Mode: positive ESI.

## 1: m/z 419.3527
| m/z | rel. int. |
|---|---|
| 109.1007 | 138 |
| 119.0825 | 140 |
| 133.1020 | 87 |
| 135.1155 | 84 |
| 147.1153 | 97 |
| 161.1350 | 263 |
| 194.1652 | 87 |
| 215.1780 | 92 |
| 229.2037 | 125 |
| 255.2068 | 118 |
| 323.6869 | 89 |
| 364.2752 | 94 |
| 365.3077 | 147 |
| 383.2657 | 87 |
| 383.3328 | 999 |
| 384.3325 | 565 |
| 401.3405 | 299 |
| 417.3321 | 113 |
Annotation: The ion is C27H47O3+. Confidence 0.99. Eluted at 5.3 min.
Annotated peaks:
109.1007 C8H13+
133.1020 C10H13+
215.1780 C16H23+
365.3077 C23H41O3+ (C4H6 lost)
383.3328 C27H43O+ (2 H2O lost)
401.3405 C27H45O2+ (H2O lost)

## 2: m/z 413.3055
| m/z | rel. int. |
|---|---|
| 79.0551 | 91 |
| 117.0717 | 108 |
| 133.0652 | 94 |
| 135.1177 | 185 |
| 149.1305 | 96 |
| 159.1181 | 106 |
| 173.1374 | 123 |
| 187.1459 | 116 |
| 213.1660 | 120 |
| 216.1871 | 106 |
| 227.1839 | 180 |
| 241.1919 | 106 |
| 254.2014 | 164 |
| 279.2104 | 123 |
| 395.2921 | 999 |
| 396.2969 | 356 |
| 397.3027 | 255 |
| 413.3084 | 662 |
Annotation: The ion is C27H41O3+. Confidence 0.96. Eluted at 5.3 min.
Annotated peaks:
79.0551 C6H7+
133.0652 C9H9O+
135.1177 C10H15+
159.1181 C12H15+
216.1871 C16H24+•
254.2014 C19H26+•
279.2104 C21H27+
395.2921 C27H39O2+ (H2O lost)
413.3084 C27H41O3+ (precursor)

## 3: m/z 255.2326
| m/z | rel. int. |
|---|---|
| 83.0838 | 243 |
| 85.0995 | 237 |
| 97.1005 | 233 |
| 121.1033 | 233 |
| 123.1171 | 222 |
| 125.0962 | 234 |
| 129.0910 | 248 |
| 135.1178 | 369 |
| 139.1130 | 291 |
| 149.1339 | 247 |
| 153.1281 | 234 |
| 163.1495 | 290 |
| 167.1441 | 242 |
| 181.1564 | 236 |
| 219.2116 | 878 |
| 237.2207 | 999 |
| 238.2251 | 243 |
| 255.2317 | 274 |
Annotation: The ion is C16H31O2+. Confidence 1.00. Eluted at 5.7 min.
Annotated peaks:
97.1005 C7H13+
123.1171 C9H15+
125.0962 C8H13O+
129.0910 C7H13O2+
135.1178 C10H15+
153.1281 C10H17O+
167.1441 C11H19O+ (C5H12O lost)
219.2116 C16H27+ (2 H2O lost)
237.2207 C16H29O+ (H2O lost)
255.2317 C16H31O2+ (precursor)

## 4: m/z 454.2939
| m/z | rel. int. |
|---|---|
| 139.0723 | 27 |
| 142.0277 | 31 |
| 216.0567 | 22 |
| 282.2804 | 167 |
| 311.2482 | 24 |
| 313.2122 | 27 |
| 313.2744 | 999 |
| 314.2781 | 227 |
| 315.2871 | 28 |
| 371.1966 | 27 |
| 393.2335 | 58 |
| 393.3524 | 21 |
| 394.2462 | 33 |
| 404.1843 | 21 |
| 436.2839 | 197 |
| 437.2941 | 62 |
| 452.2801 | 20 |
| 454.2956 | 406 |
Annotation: lysophosphatidylethanolamine; LPE 16:0; C21H44NO7P; [M+H]+. Eluted at 5.9 min.
Annotated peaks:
282.2804 C18H36NO+
313.2744 C19H37O3+
436.2839 C21H43NO6P+ (H2O lost)
454.2956 C21H45NO7P+ (precursor)

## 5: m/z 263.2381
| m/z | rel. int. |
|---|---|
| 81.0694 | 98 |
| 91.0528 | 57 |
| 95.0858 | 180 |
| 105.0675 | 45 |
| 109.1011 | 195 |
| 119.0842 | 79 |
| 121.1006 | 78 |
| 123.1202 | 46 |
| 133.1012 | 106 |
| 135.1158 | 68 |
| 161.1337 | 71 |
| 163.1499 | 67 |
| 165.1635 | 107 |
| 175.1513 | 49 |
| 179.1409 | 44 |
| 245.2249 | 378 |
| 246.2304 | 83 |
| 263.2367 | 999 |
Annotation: The ion is C18H31O+. Likely class: Fatty Acyls. Confidence 1.00. Eluted at 6.0 min.
Annotated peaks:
81.0694 C6H9+
95.0858 C7H11+
109.1011 C8H13+
121.1006 C9H13+
133.1012 C10H13+
135.1158 C10H15+
161.1337 C12H17+
165.1635 C12H21+ (C6H10O lost)
245.2249 C18H29+ (H2O lost)
263.2367 C18H31O+ (precursor)

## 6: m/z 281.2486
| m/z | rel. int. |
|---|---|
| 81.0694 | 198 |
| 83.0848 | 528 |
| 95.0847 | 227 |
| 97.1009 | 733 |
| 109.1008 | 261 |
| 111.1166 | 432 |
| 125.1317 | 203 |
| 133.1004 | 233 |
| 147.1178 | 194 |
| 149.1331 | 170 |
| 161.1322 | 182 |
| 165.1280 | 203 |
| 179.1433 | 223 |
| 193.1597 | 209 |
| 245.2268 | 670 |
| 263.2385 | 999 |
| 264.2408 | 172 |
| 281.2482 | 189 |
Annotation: The ion is C18H33O2+. Likely class: Fatty Acyls. Confidence 1.00. Eluted at 6.0 min.
Annotated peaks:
81.0694 C6H9+
83.0848 C6H11+
95.0847 C7H11+
97.1009 C7H13+
109.1008 C8H13+
111.1166 C8H15+
125.1317 C9H17+
133.1004 C10H13+
147.1178 C11H15+
149.1331 C11H17+
165.1280 C11H17O+
179.1433 C12H19O+
193.1597 C13H21O+ (C5H12O lost)
245.2268 C18H29+ (2 H2O lost)
263.2385 C18H31O+ (H2O lost)
281.2482 C18H33O2+ (precursor)

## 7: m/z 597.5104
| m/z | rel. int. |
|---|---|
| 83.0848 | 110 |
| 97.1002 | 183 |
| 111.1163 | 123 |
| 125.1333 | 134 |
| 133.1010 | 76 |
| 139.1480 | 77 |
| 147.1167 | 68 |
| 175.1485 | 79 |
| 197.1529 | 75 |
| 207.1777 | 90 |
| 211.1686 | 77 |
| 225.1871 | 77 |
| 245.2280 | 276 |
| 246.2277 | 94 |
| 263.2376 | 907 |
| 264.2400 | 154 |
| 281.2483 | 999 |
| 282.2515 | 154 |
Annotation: The ion is C36H69O6+. Likely class: Fatty Acyls. Confidence 0.99. Eluted at 6.0 min.
Annotated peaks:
83.0848 C6H11+
97.1002 C7H13+
111.1163 C8H15+
125.1333 C9H17+
133.1010 C10H13+
139.1480 C10H19+
147.1167 C11H15+
175.1485 C13H19+
197.1529 C12H21O2+
211.1686 C13H23O2+
245.2280 C18H29+
263.2376 C18H31O+
281.2483 C18H33O2+

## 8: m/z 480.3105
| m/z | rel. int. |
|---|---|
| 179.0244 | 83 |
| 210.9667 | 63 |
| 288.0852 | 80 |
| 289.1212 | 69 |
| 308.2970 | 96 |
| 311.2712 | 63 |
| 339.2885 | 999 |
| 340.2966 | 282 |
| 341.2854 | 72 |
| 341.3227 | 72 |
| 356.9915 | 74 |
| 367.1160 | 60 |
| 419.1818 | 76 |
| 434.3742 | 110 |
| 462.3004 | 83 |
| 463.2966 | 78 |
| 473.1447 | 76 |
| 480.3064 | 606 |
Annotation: Fragments are those of a lysophosphatidylethanolamine. Mass fits LPE 18:1, C23H46NO7P, as [M+H]+. Eluted at 6.1 min.
Annotated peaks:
308.2970 C20H38NO+
339.2885 C21H39O3+
462.3004 C23H45NO6P+ (H2O lost)
480.3064 C23H47NO7P+ (precursor)

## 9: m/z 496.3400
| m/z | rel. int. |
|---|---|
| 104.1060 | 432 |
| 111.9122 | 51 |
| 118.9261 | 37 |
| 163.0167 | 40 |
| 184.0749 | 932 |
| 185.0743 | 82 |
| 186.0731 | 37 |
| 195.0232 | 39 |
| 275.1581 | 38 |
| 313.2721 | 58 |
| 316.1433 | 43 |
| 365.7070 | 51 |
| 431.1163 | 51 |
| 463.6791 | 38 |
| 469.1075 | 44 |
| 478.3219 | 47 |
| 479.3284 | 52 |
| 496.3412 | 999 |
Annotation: LPC 16:0, C24H50NO7P, [M+H]+; lysophosphatidylcholine by its class-specific fragments. Eluted at 6.2 min.
Annotated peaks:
104.1060 C5H14NO+
184.0749 C12H10NO+
313.2721 C19H37O3+
496.3412 C24H51NO7P+ (precursor)

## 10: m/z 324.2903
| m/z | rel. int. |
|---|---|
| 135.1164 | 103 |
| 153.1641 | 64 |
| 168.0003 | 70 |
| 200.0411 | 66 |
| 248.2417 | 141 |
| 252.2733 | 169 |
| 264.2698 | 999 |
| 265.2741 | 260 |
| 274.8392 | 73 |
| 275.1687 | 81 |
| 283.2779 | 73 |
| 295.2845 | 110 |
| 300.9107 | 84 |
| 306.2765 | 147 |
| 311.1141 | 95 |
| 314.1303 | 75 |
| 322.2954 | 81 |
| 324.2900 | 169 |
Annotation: The ion is C20H38NO2+. Confidence 1.00. Eluted at 6.2 min.
Annotated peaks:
135.1164 C10H15+
153.1641 C11H21+
264.2698 C18H34N+ (C2H4O2 lost)
324.2900 C20H38NO2+ (precursor)

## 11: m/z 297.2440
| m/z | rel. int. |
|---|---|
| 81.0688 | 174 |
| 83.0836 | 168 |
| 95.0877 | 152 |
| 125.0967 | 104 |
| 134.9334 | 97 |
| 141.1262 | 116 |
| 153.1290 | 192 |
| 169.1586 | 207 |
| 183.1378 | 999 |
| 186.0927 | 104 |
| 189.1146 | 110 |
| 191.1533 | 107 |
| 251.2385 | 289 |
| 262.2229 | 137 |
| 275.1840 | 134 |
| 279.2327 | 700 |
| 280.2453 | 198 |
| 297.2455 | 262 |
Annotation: The ion is C18H33O3+. Confidence 0.99. Eluted at 6.2 min.
Annotated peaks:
81.0688 C6H9+
125.0967 C8H13O+
141.1262 C9H17O+
169.1586 C11H21O+
183.1378 C11H19O2+
251.2385 C17H31O+ (CH2O2 lost)
279.2327 C18H31O2+ (H2O lost)
297.2455 C18H33O3+ (precursor)

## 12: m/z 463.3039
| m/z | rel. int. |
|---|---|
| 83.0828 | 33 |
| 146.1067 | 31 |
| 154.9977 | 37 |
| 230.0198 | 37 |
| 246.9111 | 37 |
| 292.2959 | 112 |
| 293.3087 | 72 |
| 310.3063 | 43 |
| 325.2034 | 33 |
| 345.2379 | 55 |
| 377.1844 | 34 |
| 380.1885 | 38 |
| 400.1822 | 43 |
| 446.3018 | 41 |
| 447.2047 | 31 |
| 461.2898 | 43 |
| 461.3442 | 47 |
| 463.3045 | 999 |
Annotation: Unknown. Eluted at 6.3 min.

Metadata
Organism or sample type: Homo sapiens
Mass spectrometer: impact
Material: feces
Time: day 0
Clinical group: healthy
Method: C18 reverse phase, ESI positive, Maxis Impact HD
Extract: ethanol-water (9:1)
Data set: Malawi Legume Study
